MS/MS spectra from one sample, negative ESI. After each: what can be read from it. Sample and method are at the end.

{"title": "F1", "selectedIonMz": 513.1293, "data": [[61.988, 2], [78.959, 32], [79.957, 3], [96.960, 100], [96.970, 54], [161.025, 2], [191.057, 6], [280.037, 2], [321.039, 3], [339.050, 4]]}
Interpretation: Unknown. CE 27.5.

{"title": "F2", "selectedIonMz": 513.2554, "chargeState": "1-", "data": [[55.019, 4], [59.014, 41, "C2H3O2-"], [61.988, 5], [71.014, 36, "C3H3O2-"], [73.029, 9, "C3H5O2-"], [82.954, 10], [83.014, 5, "C4H3O2-"], [85.030, 17, "C4H5O2-"], [89.025, 16, "C3H5O3-"], [93.035, 5, "C6H5O-"], [99.009, 4], [101.024, 24, "C4H5O3-"], [113.025, 10, "C5H5O3-"], [131.036, 9, "C5H7O4-"], [133.030, 5, "C8H5O2-"], [135.045, 5, "C8H7O2-"], [149.046, 5, "C5H9O5-"], [161.025, 5, "C9H5O3-"], [161.046, 7, "C6H9O5-"], [173.045, 8, "C7H9O5-"], [191.056, 9, "C7H11O6-"], [267.067, 4, "C16H11O4-"], [295.061, 6], [321.192, 32, "C15H29O7-"], [339.051, 29], [453.234, 100, "C20H37O11-"], [454.235, 6], [481.180, 14]]}
Interpretation: C22H41O13-; most likely C20H38O11 as [M+CH3COO]-. No structure assigned. (p = 0.84). CE 27.5.

{"title": "F3", "selectedIonMz": 513.2559, "chargeState": "1-", "data": [[59.014, 54, "C2H3O2-"], [61.988, 12], [71.014, 40, "C3H3O2-"], [73.030, 18, "C3H5O2-"], [83.014, 13, "C4H3O2-"], [85.030, 22, "C4H5O2-"], [87.009, 5, "C3H3O3-"], [89.024, 8, "C3H5O3-"], [93.035, 7, "C6H5O-"], [96.960, 7], [96.970, 5], [99.009, 7, "C4H3O3-"], [101.025, 44, "C4H5O3-"], [113.025, 15, "C5H5O3-"], [116.929, 6], [135.046, 5, "C8H7O2-"], [161.025, 16, "C9H5O3-"], [161.045, 12, "C6H9O5-"], [173.045, 8, "C7H9O5-"], [191.035, 8, "C10H7O4-"], [191.056, 13, "C7H11O6-"], [295.061, 5], [307.177, 66, "C14H27O7-"], [321.040, 5], [339.051, 40], [453.235, 100, "C20H37O11-"], [454.237, 7], [481.183, 5]]}
Interpretation: Ion formula C22H41O13-; adduct and structure open. (p = 0.97). CE 27.5.

{"title": "F4", "selectedIonMz": 513.2703, "chargeState": "1-", "data": [[55.019, 5, "C3H3O-"], [58.006, 3], [59.014, 61, "C2H3O2-"], [71.014, 94, "C3H3O2-"], [72.993, 4, "C2HO3-"], [73.030, 23, "C3H5O2-"], [83.014, 14, "C4H3O2-"], [85.030, 34, "C4H5O2-"], [87.009, 5, "C3H3O3-"], [89.024, 49, "C3H5O3-"], [95.014, 4, "C5H3O2-"], [97.030, 5, "C5H5O2-"], [99.009, 9, "C4H3O3-"], [101.024, 63, "C4H5O3-"], [111.009, 8, "C5H3O3-"], [113.025, 26, "C5H5O3-"], [119.035, 3, "C4H7O4-"], [125.025, 7, "C6H5O3-"], [131.035, 28, "C5H7O4-"], [143.035, 5, "C6H7O4-"], [149.046, 20, "C5H9O5-"], [159.030, 4, "C6H7O5-"], [161.046, 26, "C6H9O5-"], [191.056, 5, "C7H11O6-"], [233.067, 8, "C9H13O7-"], [293.088, 4, "C11H17O9-"], [381.228, 50, "C21H33O6-"], [513.270, 100, "C26H41O10- (precursor)"]]}
Interpretation: Level 3: related to the [M-H]- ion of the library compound, CC1(C)C2CC=C(COC3OC(COC4OCC(O)(CO)C4O)C(O)C(O)C3O)C1C2, with +C5H8 (+68.0626 Da). So [M-H]- of C26H42O10. CE 27.5.

{"title": "F5", "selectedIonMz": 513.3585, "chargeState": "1-", "data": [[59.014, 34, "C2H3O2-"], [78.959, 3], [152.996, 5], [277.217, 2], [391.302, 1], [453.338, 63, "C30H45O3-"], [454.341, 6], [513.359, 100, "C32H49O5- (precursor)"]]}
Interpretation: Ion formula C32H49O5-; adduct and structure open. Likely class: Prenol lipids. (p = 1.00). CE 27.5.

{"title": "F6", "selectedIonMz": 513.3588, "chargeState": "1-", "data": [[59.013, 23], [407.333, 2], [441.337, 9], [453.338, 76, "C30H45O3-"], [454.340, 6], [471.348, 8, "C30H47O4-"], [513.360, 100, "C32H49O5- (precursor)"]]}
Interpretation: Ion formula C32H49O5-; adduct and structure open. (p = 1.00). CE 27.5.

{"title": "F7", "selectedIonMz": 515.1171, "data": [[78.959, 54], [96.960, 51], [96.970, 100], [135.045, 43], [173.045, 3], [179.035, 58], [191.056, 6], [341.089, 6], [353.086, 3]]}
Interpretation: Unassigned. CE 27.5.

{"title": "F8", "selectedIonMz": 515.1192, "chargeState": "1-", "data": [[59.014, 6, "C2H3O2-"], [61.988, 4], [67.019, 5, "C4H3O-"], [71.014, 7, "C3H3O2-"], [85.030, 8, "C4H5O2-"], [87.009, 9, "C3H3O3-"], [93.035, 32, "C6H5O-"], [101.025, 3, "C4H5O3-"], [109.030, 34, "C6H5O2-"], [111.045, 6, "C6H7O2-"], [135.045, 14, "C8H7O2-"], [145.030, 15, "C9H5O2-"], [155.035, 3, "C7H7O4-"], [161.025, 9, "C9H5O3-"], [161.061, 10, "C10H9O2-"], [173.046, 23, "C7H9O5-"], [179.035, 13, "C9H7O4-"], [187.040, 14, "C11H7O3-"], [191.056, 75, "C7H11O6-"], [255.066, 5, "C15H11O4-"], [279.030, 5], [281.045, 14, "C16H9O5-"], [297.077, 8, "C17H13O5-"], [323.057, 12, "C18H11O6-"], [341.066, 20], [353.088, 4, "C16H17O9-"], [479.211, 8], [515.120, 100, "C25H23O12- (precursor)"]]}
Interpretation: Ion formula C25H23O12-; adduct and structure open. (p = 1.00). CE 27.5.

{"title": "F9", "selectedIonMz": 515.1196, "chargeState": "1-", "data": [[85.030, 7, "C4H5O2-"], [93.035, 4, "C6H5O-"], [111.045, 2, "C6H7O2-"], [127.041, 2, "C6H7O3-"], [133.030, 2, "C8H5O2-"], [134.038, 4], [135.045, 51, "C8H7O2-"], [161.025, 6, "C9H5O3-"], [173.046, 5, "C7H9O5-"], [179.035, 52, "C9H7O4-"], [191.056, 100, "C7H11O6-"], [353.088, 65, "C16H17O9-"], [354.092, 3]]}
Interpretation: Putatively Isochlorogenic acid A (C25H24O12, [M-H]-): O=C(C=Cc1ccc(O)c(O)c1)OC1CC(O)(C(=O)O)CC(OC(=O)C=Cc2ccc(O)c(O)c2)C1O Ambiguous: Cynarin (O=C(C=Cc1ccc(O)c(O)c1)OC1CC(OC(=O)C=Cc2ccc(O)c(O)c2)(C(=O)O)CC(O)C1O) fits too. Compound class: Organic oxygen compounds / Organooxygen compounds. CE 27.5.

{"title": "F10", "selectedIonMz": 515.1197, "chargeState": "1-", "data": [[59.014, 13, "C2H3O2- acetate or sugar cross-ring ion"], [61.988, 3], [67.019, 3, "C4H3O-"], [71.014, 5, "C3H3O2-"], [85.029, 7, "C4H5O2-"], [93.035, 22, "C6H5O-"], [111.045, 5, "C6H7O2-"], [135.045, 65, "C8H7O2-"], [137.024, 6, "C7H5O3-"], [155.035, 4, "C7H7O4-"], [161.025, 6, "C9H5O3-"], [173.046, 96, "C7H9O5-"], [174.049, 2], [179.035, 68, "C9H7O4- caffeate"], [180.038, 2], [191.056, 53, "C7H11O6- quinate"], [203.035, 2, "C11H7O4-"], [220.075, 2], [353.088, 100, "C16H17O9-"], [354.092, 5], [515.120, 3, "C25H23O12- (precursor)"]]}
Interpretation: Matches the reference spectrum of 3,4-di-O-caffeoylquinic acid. Formula C25H24O12, ion [M-H]-, structure O=C(C=Cc1ccc(O)c(O)c1)OC1CC(O)(C(=O)O)CC(O)C1OC(=O)C=Cc1ccc(O)c(O)c1. Stereochemistry is not determined. (Organic oxygen compounds > Organooxygen compounds). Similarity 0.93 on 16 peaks. CE 27.5.

{"title": "F11", "selectedIonMz": 515.1198, "chargeState": "1-", "data": [[67.019, 4, "C4H3O-"], [71.014, 3, "C3H3O2-"], [85.030, 3, "C4H5O2-"], [93.035, 20, "C6H5O-"], [111.045, 4, "C6H7O2-"], [134.038, 3], [135.045, 62, "C8H7O2-"], [137.025, 5, "C7H5O3-"], [155.035, 6, "C7H7O4-"], [161.025, 4, "C9H5O3-"], [173.046, 91, "C7H9O5-"], [179.035, 64, "C9H7O4- caffeate"], [191.056, 47, "C7H11O6- quinate"], [203.034, 4], [353.088, 100, "C16H17O9-"], [354.092, 6], [515.120, 4, "C25H23O12- (precursor)"]]}
Interpretation: C25H24O12, seen as [M-H]-. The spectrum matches 3,4-di-O-caffeoylquinic acid, O=C(C=Cc1ccc(O)c(O)c1)OC1CC(O)(C(=O)O)CC(O)C1OC(=O)C=Cc1ccc(O)c(O)c1 (MSI level 2). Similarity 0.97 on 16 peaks. CE 27.5.

{"title": "F12", "selectedIonMz": 515.1406, "chargeState": "1-", "data": [[59.014, 21, "C2H3O2-"], [71.014, 19, "C3H3O2-"], [85.030, 7, "C4H5O2-"], [89.025, 12, "C3H5O3-"], [101.025, 9, "C4H5O3-"], [113.024, 7, "C5H5O3-"], [134.038, 11, "C8H6O2-•"], [135.045, 15, "C8H7O2-"], [148.053, 18, "C9H8O2-•"], [160.053, 9], [162.032, 17, "C9H6O3-•"], [173.045, 8, "C7H9O5-"], [177.056, 33, "C10H9O3-"], [191.057, 15, "C7H11O6-"], [204.043, 12, "C11H8O4-•"], [205.050, 7, "C11H9O4-"], [207.066, 9], [219.066, 25, "C12H11O4-"], [223.061, 7, "C11H11O5-"], [247.098, 9, "C14H15O4-"], [251.056, 100, "C12H11O6-"], [258.054, 11, "C14H10O5-•"], [273.077, 24, "C15H13O5-"], [291.087, 7], [293.067, 9, "C14H13O7-"], [341.063, 7], [471.150, 21], [515.137, 21, "C22H27O14- (precursor)"]]}
Interpretation: C22H27O14-; most likely C22H28O14 as [M-H]-. No structure assigned. (p = 0.97). CE 27.5.

{"title": "F13", "selectedIonMz": 515.1414, "chargeState": "1-", "data": [[67.019, 2], [85.030, 5, "C4H5O2-"], [87.009, 4], [93.035, 17, "C6H5O-"], [111.046, 3], [135.045, 17, "C8H7O2-"], [161.025, 9, "C9H5O3-"], [173.046, 5, "C7H9O5-"], [179.035, 13, "C9H7O4-"], [191.056, 100, "C7H11O6-"], [192.060, 2], [353.088, 12, "C16H17O9-"], [395.098, 3], [515.141, 49, "C22H27O14- (precursor)"]]}
Interpretation: Ion formula C22H27O14-; adduct and structure open. (p = 1.00). CE 27.5.

{"title": "F14", "selectedIonMz": 515.1774, "chargeState": "1-", "data": [[59.014, 11, "C2H3O2-"], [71.014, 2], [89.024, 3], [93.035, 55, "C6H5O-"], [96.960, 3], [135.046, 2], [137.025, 100, "C7H5O3-"], [173.046, 3], [179.035, 2], [191.056, 3], [353.088, 2], [515.177, 4, "C23H31O13- (precursor)"]]}
Interpretation: Ion formula C23H31O13-; adduct and structure open. (p = 1.00). CE 27.5.

{"title": "F15", "selectedIonMz": 515.2843, "chargeState": "1-", "data": [[55.019, 2], [57.034, 2, "C3H5O-"], [58.006, 2], [59.014, 44, "C2H3O2-"], [61.988, 5], [71.014, 24, "C3H3O2-"], [73.030, 5, "C3H5O2-"], [78.959, 2], [83.014, 3, "C4H3O2-"], [85.030, 10, "C4H5O2-"], [87.009, 2, "C3H3O3-"], [87.045, 2], [89.025, 11, "C3H5O3-"], [93.035, 2, "C6H5O-"], [95.014, 2, "C5H3O2-"], [99.009, 2, "C4H3O3-"], [99.045, 2, "C5H7O2-"], [101.024, 19, "C4H5O3-"], [113.025, 9, "C5H5O3-"], [119.035, 3, "C4H7O4-"], [135.045, 8, "C8H7O2-"], [137.097, 2], [161.045, 3, "C6H9O5-"], [173.046, 7, "C7H9O5-"], [179.035, 7, "C9H7O4-"], [191.057, 8, "C7H11O6-"], [353.088, 8], [515.285, 100, "C26H43O10- (precursor)"]]}
Interpretation: Ion formula C26H43O10-; adduct and structure open. (p = 0.98). CE 27.5.

{"title": "F16", "selectedIonMz": 515.3382, "chargeState": "1-", "data": [[59.014, 100, "C2H3O2-"], [111.045, 2], [411.327, 3], [427.357, 3], [471.350, 15, "C30H47O4-"], [515.339, 90, "C31H47O6- (precursor)"]]}
Interpretation: Best ion formula, uncertain: C31H47O6-. (p = 0.81). CE 27.5.

{"title": "F17", "selectedIonMz": 515.3532, "chargeState": "1-", "data": [[163.113, 33, "C11H15O-"], [177.128, 3], [208.111, 3], [282.162, 4], [283.170, 7, "C19H23O2-"], [339.233, 100, "C23H31O2-"], [340.236, 6], [351.233, 6, "C24H31O2-"], [515.353, 77, "C35H47O3- (precursor)"]]}
Interpretation: C35H47O3-; most likely C35H48O3 as [M-H]-. No structure assigned. Likely class: Benzene and substituted derivatives. (p = 1.00). CE 27.5.

{"title": "F18", "selectedIonMz": 516.3542, "chargeState": "1-", "data": [[61.988, 100], [105.134, 2], [108.017, 2], [224.967, 2], [267.270, 6, "C18H35O-"], [409.368, 4, "C26H49O3-"], [413.655, 3], [453.358, 21], [498.565, 3]]}
Interpretation: Best ion formula, uncertain: C27H50NO8-. (p = 0.74). CE 27.5.

{"title": "F19", "selectedIonMz": 517.1203, "chargeState": "1-", "data": [[96.960, 2], [111.009, 1], [123.009, 3], [124.017, 8, "C6H4O3-•"], [125.024, 2], [137.025, 1], [139.004, 2], [151.004, 5], [152.012, 60, "C7H4O4-•"], [153.016, 1], [163.004, 2], [165.020, 1], [178.999, 18], [180.006, 1], [193.014, 2], [207.030, 2], [208.001, 47], [209.009, 5, "C9H5O6-"], [271.097, 1], [517.120, 100, "C21H25O15- (precursor)"]]}
Interpretation: C21H25O15-; most likely C21H26O15 as [M-H]-. No structure assigned. (p = 0.98). CE 27.5.

{"title": "F20", "selectedIonMz": 517.1932, "chargeState": "1-", "data": [[58.006, 2], [59.014, 100, "C2H3O2-"], [69.035, 4, "C4H5O-"], [71.014, 70, "C3H3O2-"], [72.993, 3], [73.030, 8, "C3H5O2-"], [81.035, 3], [83.014, 4, "C4H3O2-"], [85.030, 9, "C4H5O2-"], [87.009, 5, "C3H3O3-"], [89.025, 79, "C3H5O3-"], [97.030, 5, "C5H5O2-"], [99.009, 3], [101.025, 16, "C4H5O3-"], [111.009, 4], [113.025, 10, "C5H5O3-"], [119.035, 5, "C4H7O4-"], [125.025, 18, "C6H5O3-"], [131.035, 19, "C5H7O4-"], [135.046, 2], [148.053, 30, "C9H8O2-•"], [149.046, 29, "C5H9O5-"], [161.045, 3], [163.077, 12, "C10H11O2-"], [173.045, 6, "C7H9O5-"], [191.056, 12, "C7H11O6-"], [233.066, 4, "C9H13O7-"], [293.088, 42, "C11H17O9-"]]}
Interpretation: C23H33O13-; most likely C22H32O11 as [M+HCOO]-. No structure assigned. (p = 0.75). CE 27.5.

{"title": "F21", "selectedIonMz": 517.1932, "chargeState": "1-", "data": [[58.006, 2], [59.014, 100, "C2H3O2-"], [69.035, 4, "C4H5O-"], [71.014, 70, "C3H3O2-"], [72.993, 3], [73.030, 8, "C3H5O2-"], [81.035, 3], [83.014, 4, "C4H3O2-"], [85.030, 9, "C4H5O2-"], [87.009, 5, "C3H3O3-"], [89.025, 79, "C3H5O3-"], [97.030, 5, "C5H5O2-"], [99.009, 3], [101.025, 16, "C4H5O3-"], [111.009, 4], [113.025, 10, "C5H5O3-"], [119.035, 5, "C4H7O4-"], [125.025, 18, "C6H5O3-"], [131.035, 19, "C5H7O4-"], [135.046, 2], [148.053, 30, "C9H8O2-•"], [149.046, 29, "C5H9O5-"], [161.045, 3], [163.077, 12, "C10H11O2-"], [173.045, 6, "C7H9O5-"], [191.056, 12, "C7H11O6-"], [233.066, 4, "C9H13O7-"], [293.088, 42, "C11H17O9-"]]}
Interpretation: C23H33O13-; most likely C22H32O11 as [M+HCOO]-. No structure assigned. (p = 0.75). CE 27.5.

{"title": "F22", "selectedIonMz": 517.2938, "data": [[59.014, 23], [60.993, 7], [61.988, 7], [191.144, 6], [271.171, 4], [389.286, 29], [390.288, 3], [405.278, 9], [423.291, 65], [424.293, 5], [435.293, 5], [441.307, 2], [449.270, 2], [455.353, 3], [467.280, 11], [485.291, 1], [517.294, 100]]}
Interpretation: Unassigned. CE 27.5.

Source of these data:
Species named by the depositors: Ilex latifolia
Instrument: Q Exactive
Dataset: Reference metabolome of Ilex latifolia, several tissues, redundant spectra removed
